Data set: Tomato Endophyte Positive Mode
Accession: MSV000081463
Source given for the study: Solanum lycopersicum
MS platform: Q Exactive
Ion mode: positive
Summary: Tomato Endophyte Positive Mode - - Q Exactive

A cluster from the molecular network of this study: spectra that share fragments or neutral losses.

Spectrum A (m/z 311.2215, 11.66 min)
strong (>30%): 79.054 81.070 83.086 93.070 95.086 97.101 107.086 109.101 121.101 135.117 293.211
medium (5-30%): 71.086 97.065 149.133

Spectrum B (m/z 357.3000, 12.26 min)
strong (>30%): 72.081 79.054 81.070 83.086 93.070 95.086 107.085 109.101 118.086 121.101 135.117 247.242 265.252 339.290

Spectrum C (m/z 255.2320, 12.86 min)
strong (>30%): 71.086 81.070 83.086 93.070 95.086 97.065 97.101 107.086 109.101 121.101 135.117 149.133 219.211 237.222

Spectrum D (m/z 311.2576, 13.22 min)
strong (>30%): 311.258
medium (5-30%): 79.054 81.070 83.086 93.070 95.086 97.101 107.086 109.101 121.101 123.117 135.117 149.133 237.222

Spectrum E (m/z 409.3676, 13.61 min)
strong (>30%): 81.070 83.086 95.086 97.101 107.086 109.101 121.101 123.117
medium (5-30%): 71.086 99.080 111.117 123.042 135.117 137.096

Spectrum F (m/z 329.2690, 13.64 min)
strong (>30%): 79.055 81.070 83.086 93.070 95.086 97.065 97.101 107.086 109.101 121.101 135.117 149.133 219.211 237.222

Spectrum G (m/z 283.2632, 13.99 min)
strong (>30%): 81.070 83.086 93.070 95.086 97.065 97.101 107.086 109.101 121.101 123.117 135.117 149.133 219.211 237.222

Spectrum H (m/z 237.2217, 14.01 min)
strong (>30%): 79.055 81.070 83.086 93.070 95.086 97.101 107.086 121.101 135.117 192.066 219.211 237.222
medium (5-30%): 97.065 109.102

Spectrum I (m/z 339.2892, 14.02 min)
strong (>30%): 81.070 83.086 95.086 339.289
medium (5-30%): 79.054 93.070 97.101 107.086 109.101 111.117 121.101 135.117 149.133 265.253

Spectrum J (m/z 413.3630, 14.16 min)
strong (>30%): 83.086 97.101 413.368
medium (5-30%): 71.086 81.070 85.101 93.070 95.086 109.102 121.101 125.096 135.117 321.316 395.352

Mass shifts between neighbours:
F vs G: delta m/z 46.006, +CH2O2
D vs G: delta m/z 27.994, +CO
G vs C: delta m/z 28.031, +C2H4
G vs H: delta m/z 46.041, +C2H6O
F vs A: delta m/z 18.048, +CH6
J vs F: delta m/z 84.094, +C6H12
B vs F: delta m/z 28.031, +C2H4
I vs D: delta m/z 28.032, +C2H4
E vs D: delta m/z 98.110, +C7H14

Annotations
G: Level 3: C18H34O2 | [M+H]+ | FA 18:1 or isomer.
F: Ion C19H37O4+, likely [M+H]+ of C19H36O4; structure open. Likely class: Glycerolipids.
D: The ion is C19H35O3+. Likely class: Glycerolipids.
C: The ion is C16H31O2+. Confidence 1.00.
H: The ion is C16H29O+. Confidence 1.00. May be an in-source fragment of G.
A: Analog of FA 18:2;O; mass difference +13.9793, +O -H2. Likely C18H30O4, observed as [M+H]+. Most simply CH2 oxidized to a carbonyl, position undetermined. The formula is firmer than the structure.
J: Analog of MG 18:1; mass difference +56.0626, +C4H8. So [M+H]+ of C25H48O4. Reads as C4H8 more (longer chain). The link is tentative.
B: Ion C21H41O4+, likely [M+H]+ of C21H40O4; structure open. Likely class: Glycerolipids. Confidence 0.96.
I: Ion C21H39O3+, likely [M+H-H2O]+ of C21H40O4; structure open. Likely class: Glycerolipids.
E: The ion is C26H49O3+. Confidence 0.99.
